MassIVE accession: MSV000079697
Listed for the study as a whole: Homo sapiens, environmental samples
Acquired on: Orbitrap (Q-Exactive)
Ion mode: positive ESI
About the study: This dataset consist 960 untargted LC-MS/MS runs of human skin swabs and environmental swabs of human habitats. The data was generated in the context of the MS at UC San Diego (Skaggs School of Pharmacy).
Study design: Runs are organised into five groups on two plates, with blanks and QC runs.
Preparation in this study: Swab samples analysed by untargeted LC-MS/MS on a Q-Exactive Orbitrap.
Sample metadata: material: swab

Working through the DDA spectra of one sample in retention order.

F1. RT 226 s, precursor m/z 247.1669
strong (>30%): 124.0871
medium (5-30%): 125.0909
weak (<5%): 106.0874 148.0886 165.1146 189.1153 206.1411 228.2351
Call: Composition C12H19N6+; not identified further. Estimated probability 0.97.
Fragment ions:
124.0871 C6H10N3+

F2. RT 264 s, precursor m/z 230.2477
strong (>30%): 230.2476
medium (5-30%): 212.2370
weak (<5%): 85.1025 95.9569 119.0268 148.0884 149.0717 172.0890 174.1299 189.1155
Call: Composition C14H32NO+; not identified further. Estimated probability 0.97.
Fragment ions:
85.1025 C6H13+
212.2370 C14H30N+ (loss of H2O)
230.2476 precursor
Possible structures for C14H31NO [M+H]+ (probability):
14-aminotetradecan-1-ol, NCCCCCCCCCCCCCCO, p=14%
1-(dimethylamino)dodecan-2-ol, CCCCCCCCCCC(O)CN(C)C, p=4%
something else, p=82%

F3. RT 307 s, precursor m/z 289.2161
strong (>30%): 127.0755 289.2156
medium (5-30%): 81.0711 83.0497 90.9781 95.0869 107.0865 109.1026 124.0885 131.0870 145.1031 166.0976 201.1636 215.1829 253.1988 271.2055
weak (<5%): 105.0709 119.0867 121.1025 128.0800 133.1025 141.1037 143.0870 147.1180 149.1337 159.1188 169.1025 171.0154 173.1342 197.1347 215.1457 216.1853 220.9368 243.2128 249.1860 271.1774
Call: Composition C19H29O2+; not identified further. Estimated probability 0.94.
Fragment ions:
81.0711 C6H9+
83.0497 C5H7O+
105.0709 C8H9+
107.0865 C8H11+
119.0867 C9H11+
121.1025 C9H13+
127.0755 C7H11O2+
131.0870 C10H11+
133.1025 C10H13+
143.0870 C11H11+
147.1180 C11H15+
149.1337 C11H17+
201.1636 C15H21+ (loss of C4H8O2)
249.1860 C16H25O2+ (loss of C3H4)
271.2055 C19H27O+ (loss of H2O)
289.2156 precursor

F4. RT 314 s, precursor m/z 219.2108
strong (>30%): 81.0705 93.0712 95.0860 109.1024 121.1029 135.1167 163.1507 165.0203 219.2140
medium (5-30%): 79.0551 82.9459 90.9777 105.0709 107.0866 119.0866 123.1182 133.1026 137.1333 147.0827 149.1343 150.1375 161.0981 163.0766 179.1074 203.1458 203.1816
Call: Composition C16H27+; not identified further. Estimated probability 0.99.
Fragment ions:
79.0551 C6H7+
81.0705 C6H9+
95.0860 C7H11+
105.0709 C8H9+
107.0866 C8H11+
109.1024 C8H13+
119.0866 C9H11+
123.1182 C9H15+ (loss of C7H12)
133.1026 C10H13+ (loss of C6H14)
135.1167 C10H15+ (loss of C6H12)
137.1333 C10H17+ (loss of C6H10)
219.2140 precursor

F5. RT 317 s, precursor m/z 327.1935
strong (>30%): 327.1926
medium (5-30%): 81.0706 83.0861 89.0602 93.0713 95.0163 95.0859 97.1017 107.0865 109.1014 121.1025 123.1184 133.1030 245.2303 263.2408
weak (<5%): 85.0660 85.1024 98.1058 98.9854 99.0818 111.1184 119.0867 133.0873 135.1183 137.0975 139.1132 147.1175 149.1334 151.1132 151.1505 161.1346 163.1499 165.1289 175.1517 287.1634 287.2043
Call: Composition C19H28NaO3+; not identified further. Another ion of the same compound would help confirm this. Estimated probability 0.97.
Fragment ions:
81.0706 C6H9+
83.0861 C6H11+
85.0660 C5H9O+
85.1024 C6H13+
95.0859 C7H11+
97.1017 C7H13+
99.0818 C6H11O+
107.0865 C8H11+
109.1014 C8H13+
119.0867 C9H11+
121.1025 C9H13+
135.1183 C10H15+
137.0975 C9H13O+
139.1132 C9H15O+
147.1175 C11H15+
149.1334 C11H17+
151.1132 C10H15O+
165.1289 C11H17O+
287.1634 C16H24NaO3+ (loss of C3H4)
327.1926 precursor

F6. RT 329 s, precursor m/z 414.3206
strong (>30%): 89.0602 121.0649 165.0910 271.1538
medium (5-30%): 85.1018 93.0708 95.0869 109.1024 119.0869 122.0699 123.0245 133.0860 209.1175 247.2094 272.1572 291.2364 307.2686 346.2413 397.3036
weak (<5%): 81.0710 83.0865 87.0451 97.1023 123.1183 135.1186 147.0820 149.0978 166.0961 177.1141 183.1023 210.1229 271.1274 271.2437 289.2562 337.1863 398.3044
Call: Likely formula C23H40O5 ([M+NH4]+, ion C23H44NO5+). Estimated probability 0.92.
Fragment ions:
85.1018 C6H13+
93.0708 C7H9+
109.1024 C8H13+
119.0869 C9H11+
121.0649 C8H9O+
165.0910 C10H13O2+
209.1175 C12H17O3+
271.1538 C14H23O5+
271.2437 C20H31+
Possible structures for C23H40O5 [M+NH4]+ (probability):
nonoxynol 4, CCCCCCCCCc1ccc(OCCOCCOCCOCCO)cc1, p=8%
CCCCCCC(C)(C)c1ccc(OCCOCCOCCOCCO)cc1, p=5%
something else, p=87%

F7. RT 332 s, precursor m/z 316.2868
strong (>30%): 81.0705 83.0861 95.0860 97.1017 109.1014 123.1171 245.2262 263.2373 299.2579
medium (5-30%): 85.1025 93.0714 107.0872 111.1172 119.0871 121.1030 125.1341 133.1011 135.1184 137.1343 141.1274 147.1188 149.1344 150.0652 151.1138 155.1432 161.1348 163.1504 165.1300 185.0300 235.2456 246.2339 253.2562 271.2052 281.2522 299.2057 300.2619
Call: Likely formula C18H34O3 ([M+NH4]+, ion C18H38NO3+). Class: Fatty Acyls. Estimated probability 0.95.
Fragment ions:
81.0705 C6H9+
83.0861 C6H11+
95.0860 C7H11+
97.1017 C7H13+
109.1014 C8H13+
111.1172 C8H15+
123.1171 C9H15+
133.1011 C10H13+
141.1274 C9H17O+
155.1432 C10H19O+
245.2262 C18H29+ (loss of H9NO3)
246.2339 C18H30+•
263.2373 C18H31O+ (loss of 2 H2O + NH3)
299.2579 C18H35O3+ (loss of NH3)
Possible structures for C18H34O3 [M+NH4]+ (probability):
FA 18:1+1O, CCCCCCCCC1OC1CCCCCCCC(=O)O, p=29%
10-Oxooctadecanoic acid, CCCCCCCCC(=O)CCCCCCCCC(=O)O, p=25%
9-Oxooctadecanoic acid, CCCCCCCCCC(=O)CCCCCCCC(=O)O, p=4%
something else, p=42%

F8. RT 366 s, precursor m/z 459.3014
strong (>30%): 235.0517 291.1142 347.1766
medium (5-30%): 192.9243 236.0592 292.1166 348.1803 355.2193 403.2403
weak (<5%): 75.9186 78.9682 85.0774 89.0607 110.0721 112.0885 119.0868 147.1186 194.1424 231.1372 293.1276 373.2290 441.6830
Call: Likely formula C28H43O3P ([M+H]+, ion C28H44O3P+). Class: Benzene and substituted derivatives. Estimated probability 0.90.
Fragment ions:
235.0517 C12H12O3P+
291.1142 C16H20O3P+
347.1766 C20H28O3P+
403.2403 C24H36O3P+ (loss of C4H8)
Possible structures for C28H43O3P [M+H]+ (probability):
bis(2,4-ditert-butylphenyl) hydrogen phosphite, CC(C)(C)c1ccc(OP(O)Oc2ccc(C(C)(C)C)cc2C(C)(C)C)c(C(C)(C)C)c1, p=49%
bis(3,5-ditert-butylphenyl) hydrogen phosphite, CC(C)(C)c1cc(OP(O)Oc2cc(C(C)(C)C)cc(C(C)(C)C)c2)cc(C(C)(C)C)c1, p=3%
bis(3,4-ditert-butylphenyl) hydrogen phosphite, CC(C)(C)c1ccc(OP(O)Oc2ccc(C(C)(C)C)c(C(C)(C)C)c2)cc1C(C)(C)C, p=3%
something else, p=45%
